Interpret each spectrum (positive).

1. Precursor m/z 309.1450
main peaks (>10%): 273.124 [C15H17N2O3+ (2 H2O lost)], 291.134 [C15H19N2O4+ (H2O lost)], 309.145 [C15H21N2O5+ (precursor)]. other peaks (<10%): 124.076 [C7H10NO+], 138.091 [C8H12NO+], 189.090, 202.123 [C13H16NO+], 219.116, 246.113 [C14H16NO3+ (CH5NO2 lost)], 247.108 [C13H15N2O3+ (C2H6O2 lost)], 247.145 [C14H19N2O2+ (CH2O3 lost)], 249.124 [C13H17N2O3+ (C2H4O2 lost)], 263.100, 263.139 [C14H19N2O3+ (CH2O2 lost)], 264.124 [C14H18NO4+ (CH3NO lost)], 265.120, 265.156 [C14H21N2O3+ (CO2 lost)], 274.108 [C15H16NO4+ (H2O + NH3 lost)], 277.119 [C14H17N2O4+ (CH4O lost)], 291.098, 291.171, 292.120.
Result: Composition C15H21N2O5+; not identified further. Elutes at 169 s.

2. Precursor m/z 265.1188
main peaks (>10%): 229.098 [C13H13N2O2+ (2 H2O lost)], 247.108 [C13H15N2O3+ (H2O lost)], 247.145, 265.119 [C13H17N2O4+ (precursor)]. other peaks (<10%): 201.104, 203.118 [C12H15N2O+ (CH2O3 lost)], 204.103, 219.115, 220.097, 221.128 [C12H17N2O2+ (CO2 lost)], 229.131, 248.092 [C13H14NO4+ (NH3 lost)], 248.129.
Result: Composition C13H17N2O4+; not identified further. Elutes at 167 s.

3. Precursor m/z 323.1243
main peaks (>10%): 166.086 [C9H12NO2+], 187.087 [C11H11N2O+], 255.077 [C14H11N2O3+ (CH8O3 lost)], 263.103 [C13H15N2O4+ (C2H4O2 lost)], 273.087 [C14H13N2O4+ (CH6O2 lost)], 277.117, 287.101, 287.138, 291.098 [C14H15N2O5+ (CH4O lost)], 291.134, 305.113 [C15H17N2O5+ (H2O lost)], 305.150, 323.124 [C15H19N2O6+ (precursor)]. other peaks (<10%): 188.071 [C11H10NO2+], 216.103 [C13H14NO2+], 233.129 [C13H17N2O2+ (C2H2O4 lost)], 244.097 [C14H14NO3+ (CH5NO3 lost)], 258.064 [C13H10N2O4+•], 261.124 [C14H17N2O3+ (CH2O3 lost)], 261.161, 277.154, 306.098 [C15H16NO6+ (NH3 lost)].
Result: Composition C15H19N2O6+; not identified further. Elutes at 165 s.

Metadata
Source given for the study: environmental samples
Acquired on: Q Exactive
Preparation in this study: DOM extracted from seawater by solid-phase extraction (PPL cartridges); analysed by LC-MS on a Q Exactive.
Sample: method: Q Exactive LC-MS; setting: coral reef; material: coral reef seawater dissolved organic matter; extract: solid-phase extraction (PPL)
Study: DOM - Curacao Coral Reef
Accession: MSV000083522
